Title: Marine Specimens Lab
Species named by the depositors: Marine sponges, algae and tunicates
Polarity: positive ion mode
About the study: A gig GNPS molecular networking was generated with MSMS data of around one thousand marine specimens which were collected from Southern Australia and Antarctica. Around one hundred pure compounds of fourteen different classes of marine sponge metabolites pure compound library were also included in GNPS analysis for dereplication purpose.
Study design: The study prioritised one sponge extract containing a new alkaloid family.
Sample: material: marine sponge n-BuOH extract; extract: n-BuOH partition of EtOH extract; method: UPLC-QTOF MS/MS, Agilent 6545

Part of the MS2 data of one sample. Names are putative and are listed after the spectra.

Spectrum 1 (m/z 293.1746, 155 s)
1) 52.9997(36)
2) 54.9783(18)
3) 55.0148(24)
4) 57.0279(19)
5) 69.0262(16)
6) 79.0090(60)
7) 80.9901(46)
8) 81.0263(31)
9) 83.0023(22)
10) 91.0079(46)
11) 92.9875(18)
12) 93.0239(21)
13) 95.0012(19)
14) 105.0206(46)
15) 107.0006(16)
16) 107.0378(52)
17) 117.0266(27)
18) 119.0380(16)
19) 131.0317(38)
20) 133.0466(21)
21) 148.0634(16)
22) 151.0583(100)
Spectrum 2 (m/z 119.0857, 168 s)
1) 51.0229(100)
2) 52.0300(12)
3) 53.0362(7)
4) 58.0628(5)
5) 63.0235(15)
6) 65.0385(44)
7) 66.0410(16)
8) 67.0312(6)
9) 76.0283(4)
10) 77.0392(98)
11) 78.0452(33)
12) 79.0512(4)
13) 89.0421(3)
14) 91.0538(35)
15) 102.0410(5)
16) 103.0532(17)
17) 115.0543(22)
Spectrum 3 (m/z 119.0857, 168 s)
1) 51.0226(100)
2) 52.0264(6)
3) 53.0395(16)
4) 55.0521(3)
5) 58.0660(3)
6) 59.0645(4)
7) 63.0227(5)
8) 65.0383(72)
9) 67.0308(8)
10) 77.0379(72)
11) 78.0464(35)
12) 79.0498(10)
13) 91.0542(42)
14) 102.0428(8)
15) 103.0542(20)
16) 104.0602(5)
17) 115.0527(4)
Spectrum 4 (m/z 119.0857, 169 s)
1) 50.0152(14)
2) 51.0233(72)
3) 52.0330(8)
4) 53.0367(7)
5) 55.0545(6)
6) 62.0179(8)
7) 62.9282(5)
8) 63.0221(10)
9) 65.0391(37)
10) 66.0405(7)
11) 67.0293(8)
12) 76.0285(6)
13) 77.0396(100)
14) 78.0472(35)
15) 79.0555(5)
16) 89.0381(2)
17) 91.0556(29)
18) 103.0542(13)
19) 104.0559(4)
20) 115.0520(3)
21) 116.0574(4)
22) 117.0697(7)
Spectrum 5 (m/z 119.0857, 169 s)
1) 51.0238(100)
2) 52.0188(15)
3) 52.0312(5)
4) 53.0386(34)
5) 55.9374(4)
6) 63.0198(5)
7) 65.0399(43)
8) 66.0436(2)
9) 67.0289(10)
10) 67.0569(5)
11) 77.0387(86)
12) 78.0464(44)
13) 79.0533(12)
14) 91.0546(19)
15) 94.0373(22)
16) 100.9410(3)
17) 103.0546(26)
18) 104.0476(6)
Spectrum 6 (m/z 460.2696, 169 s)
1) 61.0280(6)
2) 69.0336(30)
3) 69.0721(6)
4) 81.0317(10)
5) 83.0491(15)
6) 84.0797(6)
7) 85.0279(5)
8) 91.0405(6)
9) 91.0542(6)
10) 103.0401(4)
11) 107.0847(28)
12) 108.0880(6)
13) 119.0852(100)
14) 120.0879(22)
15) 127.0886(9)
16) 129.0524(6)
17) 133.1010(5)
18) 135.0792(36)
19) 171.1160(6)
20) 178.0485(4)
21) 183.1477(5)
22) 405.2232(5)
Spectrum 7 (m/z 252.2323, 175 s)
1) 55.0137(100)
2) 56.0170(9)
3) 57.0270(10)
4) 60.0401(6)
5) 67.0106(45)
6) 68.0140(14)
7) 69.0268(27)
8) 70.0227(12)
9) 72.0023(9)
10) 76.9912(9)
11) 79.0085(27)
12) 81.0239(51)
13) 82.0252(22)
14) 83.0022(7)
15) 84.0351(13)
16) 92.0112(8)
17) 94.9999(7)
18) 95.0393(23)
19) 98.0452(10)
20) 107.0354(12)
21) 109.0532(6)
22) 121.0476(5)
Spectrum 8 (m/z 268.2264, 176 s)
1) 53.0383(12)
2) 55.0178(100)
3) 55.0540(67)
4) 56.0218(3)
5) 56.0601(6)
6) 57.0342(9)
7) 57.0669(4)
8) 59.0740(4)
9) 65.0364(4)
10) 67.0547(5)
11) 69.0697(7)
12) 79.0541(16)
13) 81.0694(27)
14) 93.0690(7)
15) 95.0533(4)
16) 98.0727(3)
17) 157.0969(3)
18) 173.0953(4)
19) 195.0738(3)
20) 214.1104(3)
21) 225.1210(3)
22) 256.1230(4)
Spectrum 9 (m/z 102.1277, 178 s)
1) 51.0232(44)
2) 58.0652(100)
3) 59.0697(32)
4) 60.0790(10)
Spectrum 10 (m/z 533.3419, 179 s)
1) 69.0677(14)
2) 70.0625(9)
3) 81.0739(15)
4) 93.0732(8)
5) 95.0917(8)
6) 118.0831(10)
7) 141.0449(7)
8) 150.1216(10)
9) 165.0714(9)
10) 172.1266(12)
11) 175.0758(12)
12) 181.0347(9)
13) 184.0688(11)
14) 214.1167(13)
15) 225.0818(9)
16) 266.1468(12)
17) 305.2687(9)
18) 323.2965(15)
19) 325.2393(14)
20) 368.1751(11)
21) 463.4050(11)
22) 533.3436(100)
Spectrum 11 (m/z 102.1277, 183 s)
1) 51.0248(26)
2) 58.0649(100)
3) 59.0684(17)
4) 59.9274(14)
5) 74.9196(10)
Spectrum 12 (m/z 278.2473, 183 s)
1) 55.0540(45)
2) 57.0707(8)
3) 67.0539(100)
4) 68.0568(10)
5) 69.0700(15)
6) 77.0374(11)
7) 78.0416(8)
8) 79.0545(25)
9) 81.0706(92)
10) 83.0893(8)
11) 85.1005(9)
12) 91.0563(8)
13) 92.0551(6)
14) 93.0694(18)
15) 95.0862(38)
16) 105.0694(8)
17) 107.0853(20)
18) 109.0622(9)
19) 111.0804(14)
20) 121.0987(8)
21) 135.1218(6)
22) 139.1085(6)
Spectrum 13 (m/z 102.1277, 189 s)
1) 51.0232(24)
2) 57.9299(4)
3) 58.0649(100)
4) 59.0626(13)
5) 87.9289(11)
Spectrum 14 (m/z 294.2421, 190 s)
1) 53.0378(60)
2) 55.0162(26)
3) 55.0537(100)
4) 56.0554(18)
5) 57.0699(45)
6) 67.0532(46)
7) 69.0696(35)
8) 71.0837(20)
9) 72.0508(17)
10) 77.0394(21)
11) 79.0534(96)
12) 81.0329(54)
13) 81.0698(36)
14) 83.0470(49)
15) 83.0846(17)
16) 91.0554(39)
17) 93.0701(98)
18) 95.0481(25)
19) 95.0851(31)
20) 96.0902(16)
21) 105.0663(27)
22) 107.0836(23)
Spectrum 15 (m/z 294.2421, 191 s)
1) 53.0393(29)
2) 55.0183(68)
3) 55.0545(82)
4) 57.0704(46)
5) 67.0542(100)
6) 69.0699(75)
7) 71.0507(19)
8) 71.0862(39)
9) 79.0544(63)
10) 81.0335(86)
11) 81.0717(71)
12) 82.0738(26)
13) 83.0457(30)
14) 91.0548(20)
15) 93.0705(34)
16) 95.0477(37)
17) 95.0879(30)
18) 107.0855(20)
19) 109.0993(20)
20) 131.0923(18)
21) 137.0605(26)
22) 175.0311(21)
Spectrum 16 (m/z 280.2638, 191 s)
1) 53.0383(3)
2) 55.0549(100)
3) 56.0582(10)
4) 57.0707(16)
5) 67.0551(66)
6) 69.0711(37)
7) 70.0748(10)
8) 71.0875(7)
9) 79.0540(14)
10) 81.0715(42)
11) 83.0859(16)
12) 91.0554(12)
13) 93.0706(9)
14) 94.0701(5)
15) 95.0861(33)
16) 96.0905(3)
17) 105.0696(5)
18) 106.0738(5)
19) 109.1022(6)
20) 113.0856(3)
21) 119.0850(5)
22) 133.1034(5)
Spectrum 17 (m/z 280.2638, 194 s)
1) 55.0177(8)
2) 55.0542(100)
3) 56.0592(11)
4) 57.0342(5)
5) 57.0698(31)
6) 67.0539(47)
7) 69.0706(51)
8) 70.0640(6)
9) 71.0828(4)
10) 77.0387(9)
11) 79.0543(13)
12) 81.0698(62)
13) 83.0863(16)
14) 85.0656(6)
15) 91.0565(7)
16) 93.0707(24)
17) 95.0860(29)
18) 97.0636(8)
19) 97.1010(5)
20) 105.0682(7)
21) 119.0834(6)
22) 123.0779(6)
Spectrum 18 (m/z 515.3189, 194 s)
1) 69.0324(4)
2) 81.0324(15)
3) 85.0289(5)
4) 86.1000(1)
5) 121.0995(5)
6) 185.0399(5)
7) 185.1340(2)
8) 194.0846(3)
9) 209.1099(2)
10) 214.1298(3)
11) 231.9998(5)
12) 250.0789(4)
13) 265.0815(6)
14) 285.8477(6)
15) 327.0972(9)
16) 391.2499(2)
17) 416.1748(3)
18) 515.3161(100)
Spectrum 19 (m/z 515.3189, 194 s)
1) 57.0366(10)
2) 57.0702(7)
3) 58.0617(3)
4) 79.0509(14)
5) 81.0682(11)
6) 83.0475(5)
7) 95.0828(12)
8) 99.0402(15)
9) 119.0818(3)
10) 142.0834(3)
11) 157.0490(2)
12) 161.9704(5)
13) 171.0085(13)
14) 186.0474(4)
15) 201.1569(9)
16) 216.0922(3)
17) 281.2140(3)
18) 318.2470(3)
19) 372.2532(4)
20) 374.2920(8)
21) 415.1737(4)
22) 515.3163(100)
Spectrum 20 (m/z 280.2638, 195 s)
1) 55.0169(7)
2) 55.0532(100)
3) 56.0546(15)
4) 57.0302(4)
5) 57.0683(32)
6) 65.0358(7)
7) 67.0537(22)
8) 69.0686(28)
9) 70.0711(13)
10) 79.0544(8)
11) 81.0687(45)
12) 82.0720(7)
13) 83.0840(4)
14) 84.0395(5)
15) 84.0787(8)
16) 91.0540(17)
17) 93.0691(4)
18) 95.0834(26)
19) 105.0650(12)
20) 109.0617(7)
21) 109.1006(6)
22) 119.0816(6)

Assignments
1 (293.1746): No annotation.
2 (119.0857): Composition C9H11+; not identified further.
Annotated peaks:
  51.0229 = C4H3+
  63.0235 = C5H3+
  65.0385 = C5H5+
  77.0392 = C6H5+
  91.0538 = C7H7+
  103.0532 = C8H7+
3 (119.0857): Composition C9H11+; not identified further.
Annotated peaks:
  51.0226 = C4H3+
  53.0395 = C4H5+
  63.0227 = C5H3+
  65.0383 = C5H5+
  77.0379 = C6H5+
  91.0542 = C7H7+
  103.0542 = C8H7+
4 (119.0857): Composition C9H11+; not identified further.
Annotated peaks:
  51.0233 = C4H3+
  55.0545 = C4H7+
  63.0221 = C5H3+
  65.0391 = C5H5+
  77.0396 = C6H5+
  79.0555 = C6H7+
  91.0556 = C7H7+
  103.0542 = C8H7+
5 (119.0857): Composition C9H11+; not identified further.
Annotated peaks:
  51.0238 = C4H3+
  53.0386 = C4H5+
  65.0399 = C5H5+
  77.0387 = C6H5+
  79.0533 = C6H7+
  91.0546 = C7H7+
  103.0546 = C8H7+
6 (460.2696): Level 4: C26H38NO6+.
Annotated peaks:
  61.0280 = C2H5O2+
  69.0336 = C4H5O+
  83.0491 = C5H7O+
  84.0797 = C5H10N+
  85.0279 = C4H5O2+
  91.0542 = C7H7+
  107.0847 = C8H11+
  119.0852 = C9H11+
  133.1010 = C10H13+
  135.0792 = C9H11O+
  171.1160 = C13H15+
  405.2232 = C23H33O6+
7 (252.2323): No confident match or formula.
8 (268.2264): Composition C16H30NO2+; not identified further.
Annotated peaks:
  53.0383 = C4H5+
  55.0178 = C3H3O+
  55.0540 = C4H7+
  57.0342 = C3H5O+
  67.0547 = C5H7+
  69.0697 = C5H9+
  79.0541 = C6H7+
  81.0694 = C6H9+
  93.0690 = C7H9+
9 (102.1277): C6H16N+; most likely C6H15N as [M+H]+. No structure assigned. Class: Organonitrogen compounds.
Structure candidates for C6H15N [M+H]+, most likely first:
  30% Triethylamine, CCN(CC)CC
  10% N,N-dimethylbutylamine, CCCCN(C)C
  8% Dipropylamine, CCCNCCC
  52% none of these
Annotated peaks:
  58.0652 = C3H8N+
10 (533.3419): Not annotated.
11 (102.1277): C6H16N+; most likely C6H15N as [M+H]+. No structure assigned. Class: Organonitrogen compounds.
Structure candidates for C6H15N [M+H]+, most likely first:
  30% Triethylamine, CCN(CC)CC
  11% Dipropylamine, CCCNCCC
  9% N,N-dimethylbutylamine, CCCCN(C)C
  50% none of these
Annotated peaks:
  58.0649 = C3H8N+
12 (278.2473): Composition C18H32NO+; not identified further.
Annotated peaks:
  55.0540 = C4H7+
  57.0707 = C4H9+
  67.0539 = C5H7+
  69.0700 = C5H9+
  77.0374 = C6H5+
  79.0545 = C6H7+
  81.0706 = C6H9+
  85.1005 = C6H13+
  93.0694 = C7H9+
  95.0862 = C7H11+
  105.0694 = C8H9+
  107.0853 = C8H11+
  111.0804 = C7H11O+
13 (102.1277): C6H16N+; most likely C6H15N as [M+H]+. No structure assigned.
Structure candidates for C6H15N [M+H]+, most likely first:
  38% Triethylamine, CCN(CC)CC
  11% 1,3-Dimethylbutylamine, CC(C)CC(C)N
  10% Dipropylamine, CCCNCCC
  41% none of these
Annotated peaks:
  58.0649 = C3H8N+
14 (294.2421): Composition C18H32NO2+; not identified further.
Annotated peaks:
  53.0378 = C4H5+
  55.0537 = C4H7+
  57.0699 = C4H9+
  67.0532 = C5H7+
  69.0696 = C5H9+
  77.0394 = C6H5+
  79.0534 = C6H7+
  81.0329 = C5H5O+
  81.0698 = C6H9+
  83.0846 = C6H11+
  91.0554 = C7H7+
  93.0701 = C7H9+
  95.0481 = C6H7O+
  95.0851 = C7H11+
15 (294.2421): C18H32NO2+; most likely C18H31NO2 as [M+H]+. No structure assigned.
Annotated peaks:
  53.0393 = C4H5+
  55.0183 = C3H3O+
  55.0545 = C4H7+
  57.0704 = C4H9+
  67.0542 = C5H7+
  69.0699 = C5H9+
  71.0862 = C5H11+
  79.0544 = C6H7+
  81.0335 = C5H5O+
  91.0548 = C7H7+
  93.0705 = C7H9+
  95.0477 = C6H7O+
  107.0855 = C8H11+
  137.0605 = C8H9O2+
16 (280.2638): Composition C18H34NO+; not identified further.
Annotated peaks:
  55.0549 = C4H7+
  57.0707 = C4H9+
  67.0551 = C5H7+
  69.0711 = C5H9+
  79.0540 = C6H7+
  83.0859 = C6H11+
  91.0554 = C7H7+
  93.0706 = C7H9+
  95.0861 = C7H11+
  105.0696 = C8H9+
  109.1022 = C8H13+
  119.0850 = C9H11+
17 (280.2638): Composition C18H34NO+; not identified further.
Annotated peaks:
  55.0177 = C3H3O+
  55.0542 = C4H7+
  57.0342 = C3H5O+
  57.0698 = C4H9+
  67.0539 = C5H7+
  69.0706 = C5H9+
  70.0640 = C4H8N+
  77.0387 = C6H5+
  79.0543 = C6H7+
  81.0698 = C6H9+
  83.0863 = C6H11+
  85.0656 = C5H9O+
  93.0707 = C7H9+
  95.0860 = C7H11+
  97.0636 = C6H9O+
  97.1010 = C7H13+
18 (515.3189): Not annotated.
19 (515.3189): No annotation.
20 (280.2638): Composition C18H34NO+; not identified further.
Annotated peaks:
  55.0169 = C3H3O+
  55.0532 = C4H7+
  57.0683 = C4H9+
  67.0537 = C5H7+
  69.0686 = C5H9+
  79.0544 = C6H7+
  81.0687 = C6H9+
  91.0540 = C7H7+
  109.1006 = C8H13+
